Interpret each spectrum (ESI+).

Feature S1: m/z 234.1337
[83.049,4]
[85.065,2]
[89.060,4] [C4H9O2+]
[101.060,4] [C5H9O2+]
[111.044,21] [C6H7O2+]
[113.964,2]
[129.055,6] [C6H9O3+]
[129.833,1]
[133.102,1]
[155.070,36] [C8H11O3+]
[156.074,4]
[173.081,49] [C8H13O4+]
[174.085,5]
[199.097,6] [C10H15O4+]
[210.950,1]
[217.107,100] [C10H17O5+]
[218.111,13]
[219.112,1]
Call: The ion is C10H20NO5+. Estimated probability 1.00. tR 161 s.

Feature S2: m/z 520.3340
[87.044,7] [C4H7O2+]
[89.060,100] [C4H9O2+ (piece *CCOCCO)]
[90.063,3]
[91.890,7]
[115.842,2]
[133.086,54] [C6H13O3+ (piece *CCOCCOCCO)]
[134.089,2]
[154.893,2]
[175.097,2] [C8H15O4+]
[177.112,12] [C8H17O4+ (piece *CCOCCOCCOCCO)]
[184.867,2]
[273.912,2]
[289.000,3]
[421.323,2]
[488.140,2]
Call: undecaethylene glycol, C22H46O12, [M+NH4]+, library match (level 2). SMILES OCCOCCOCCOCCOCCOCCOCCOCCOCCOCCOCCO. Class: Organic oxygen compounds / Organooxygen compounds. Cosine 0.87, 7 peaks. tR 160 s.

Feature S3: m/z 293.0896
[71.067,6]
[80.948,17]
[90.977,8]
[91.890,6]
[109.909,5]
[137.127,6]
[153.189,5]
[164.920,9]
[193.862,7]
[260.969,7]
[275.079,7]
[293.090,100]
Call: Unknown. tR 124 s.

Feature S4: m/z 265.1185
[83.061,4] [C4H7N2+]
[84.045,16] [C4H6NO+]
[91.054,12] [C7H7+ benzyl/tropylium]
[92.058,2]
[101.071,3] [C4H9N2O+]
[129.066,12] [C5H9N2O2+]
[130.050,100] [C5H8NO3+ (piece *C(CCC(N)=O)C(=O)O)]
[131.054,5]
[136.076,16] [C8H10NO+ (piece *NC(=O)Cc1ccccc1)]
[137.080,1]
[147.077,10] [C5H11N2O3+ (piece *NC(CCC(N)=O)C(=O)O)]
[247.108,1] [C13H15N2O3+]
[248.092,1] [C13H14NO4+]
[265.118,2] [C13H17N2O4+ (precursor)]
Call: Phenylacetylglutamine, C13H16N2O4, [M+H]+, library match (level 2). SMILES NC(=O)CCC(NC(=O)Cc1ccccc1)C(=O)O. (Carboxylic acids and derivatives). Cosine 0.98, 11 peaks. tR 117 s.

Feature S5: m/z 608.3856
[55.961,2]
[62.888,2]
[73.065,3] [C4H9O+]
[85.097,2]
[87.044,13] [C4H7O2+]
[89.060,100] [C4H9O2+]
[90.063,5]
[91.956,2]
[131.071,3]
[133.086,60] [C6H13O3+]
[134.089,3]
[174.805,2]
[177.112,7] [C8H17O4+]
[212.178,2]
[279.784,2]
[403.204,3]
[488.542,3]
[498.369,2]
[499.750,2]
[555.650,2]
Call: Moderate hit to HO-PEG13-OH, C(COCCOCCO)OCCOCCOCCOCCOCCOCCOCCOCCOCCOCCO; C26H54O14 as [M+NH4]+. The formula is firmer than the structure. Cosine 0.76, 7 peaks. tR 167 s.

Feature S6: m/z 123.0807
[55.055,1]
[55.935,3]
[56.965,21]
[61.008,2]
[67.055,3]
[70.013,27]
[72.009,2]
[79.018,100] [C5H3O+]
[79.055,1]
[80.020,1]
[81.014,4]
[81.070,4]
[82.014,2]
[83.061,1]
[86.026,1]
[88.023,40]
[90.020,2]
[95.049,2]
[95.086,3]
[96.044,6]
[97.065,2]
[100.024,7]
[112.039,2]
[123.081,29] [C8H11O+ (precursor)]
Call: Likely formula C8H10O ([M+H]+, ion C8H11O+). Estimated probability 0.98. tR 136 s.

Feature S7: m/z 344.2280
[87.044,3]
[89.060,100] [C4H9O2+ (piece *CCOCCO)]
[90.063,4]
[133.086,55] [C6H13O3+ (piece *CCOCCOCCO)]
[134.090,4]
[177.112,11] [C8H17O4+ (piece *CCOCCOCCOCCO)]
[221.139,1]
[239.148,2]
[283.174,2]
[327.201,21] [C14H31O8+]
[328.204,4]
Call: Best structure, with high confidence: heptaethylene glycol, OCCOCCOCCOCCOCCOCCOCCO (C14H30O8, [M+NH4]+). Likely class: Organooxygen compounds. Estimated probability 0.96. tR 131 s.
Possible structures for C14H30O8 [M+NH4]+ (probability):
heptaethylene glycol, OCCOCCOCCOCCOCCOCCOCCO: 0.96
something else: 0.04

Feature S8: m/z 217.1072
[55.055,8] [C4H7+]
[66.932,1]
[69.070,1]
[80.948,6]
[82.945,2]
[83.049,16] [C5H7O+]
[83.086,2]
[85.065,4] [C5H9O+]
[87.044,1]
[89.023,3]
[89.060,15] [C4H9O2+]
[101.060,16] [C5H9O2+]
[111.044,67] [C6H7O2+]
[111.080,2]
[112.047,4]
[113.060,3]
[123.081,1]
[127.076,7] [C7H11O2+]
[129.055,18] [C6H9O3+]
[130.058,2]
[137.060,1]
[147.065,2]
[155.070,100] [C8H11O3+]
[155.107,1]
[156.074,8]
[173.081,89] [C8H13O4+]
[174.085,8]
[176.972,3]
[177.956,1]
[183.102,2]
[191.191,1]
[193.084,1]
[193.869,1]
[199.097,8] [C10H15O4+]
[201.113,2]
[217.107,63] [C10H17O5+ (precursor)]
Call: The ion is C10H17O5+. Estimated probability 0.99. tR 161 s.

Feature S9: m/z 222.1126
[58.066,67] [C3H8N+]
[59.073,4]
[60.081,8] [C3H10N+]
[64.999,4]
[91.054,20] [C7H7+]
[91.890,4]
[93.070,23] [C7H9+]
[109.950,3]
[113.964,29]
[119.049,52] [C8H7O+]
[120.053,8]
[121.065,17] [C8H9O+]
[131.077,4]
[131.975,9]
[132.959,4]
[135.044,20] [C8H7O2+]
[135.874,3]
[136.076,8] [C8H10NO+]
[137.964,8]
[141.959,35]
[153.959,4]
[154.895,4]
[155.975,25]
[156.983,11]
[159.946,5]
[159.969,19]
[162.920,4]
[163.039,12] [C9H7O3+]
[165.055,37] [C9H9O3+]
[174.994,6]
[177.957,14]
[178.123,54] [C11H16NO+]
[179.126,8]
[182.962,12]
[200.973,31]
[222.113,100] [C12H16NO3+ (precursor)]
Call: The ion is C12H16NO3+. Estimated probability 1.00. tR 116 s.

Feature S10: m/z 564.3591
[60.947,1]
[73.065,2] [C4H9O+]
[87.044,11] [C4H7O2+]
[89.060,100] [C4H9O2+]
[89.880,1]
[90.063,5]
[94.860,2]
[107.070,2]
[117.091,2] [C6H13O2+]
[129.918,1]
[131.071,2] [C6H11O3+]
[133.086,53] [C6H13O3+]
[134.090,3]
[145.154,2]
[175.097,2] [C8H15O4+]
[177.112,14] [C8H17O4+]
[214.191,1]
[221.139,2] [C10H21O5+]
[293.733,1]
[294.050,2]
[547.337,2]
Call: Formula C24H50O13, ion [M+NH4]+. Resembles dodecaethylene glycol (OCCOCCOCCOCCOCCOCCOCCOCCOCCOCCOCCOCCO) but not peak for peak; possibly an isomer. (Organic oxygen compounds > Organooxygen compounds). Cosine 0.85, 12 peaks. tR 163 s.

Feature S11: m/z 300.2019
[52.954,2]
[60.015,2]
[60.081,2]
[71.877,2]
[71.948,2]
[76.874,2]
[89.060,100] [C4H9O2+ (piece *CCOCCO)]
[90.063,4]
[108.136,2]
[133.086,56] [C6H13O3+ (piece *CCOCCOCCO)]
[134.090,3]
[141.103,2]
[164.921,4]
[177.113,15]
[194.904,3]
[195.123,3]
[203.846,4]
[223.061,2]
[239.150,3]
[279.027,3]
[283.175,43] [C12H27O7+]
[284.179,5]
[285.088,2]
Call: Best structure, with high confidence: Hexaethylene glycol, OCCOCCOCCOCCOCCOCCO (C12H26O7, [M+NH4]+). Likely class: Organooxygen compounds. Estimated probability 0.92. tR 115 s.
Possible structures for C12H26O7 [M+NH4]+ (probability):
Hexaethylene glycol, OCCOCCOCCOCCOCCOCCO: 0.92
something else: 0.08

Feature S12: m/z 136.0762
[52.993,2]
[55.935,10]
[73.065,8]
[91.054,100] [C7H7+]
[92.058,8]
[95.060,4]
[105.138,3]
[109.076,4]
[114.971,4]
[128.951,13]
[132.114,3]
[136.076,31] [C8H10NO+ (precursor)]
Call: The ion is C8H10NO+. Likely class: Benzene and substituted derivatives. Estimated probability 0.99. tR 108 s.

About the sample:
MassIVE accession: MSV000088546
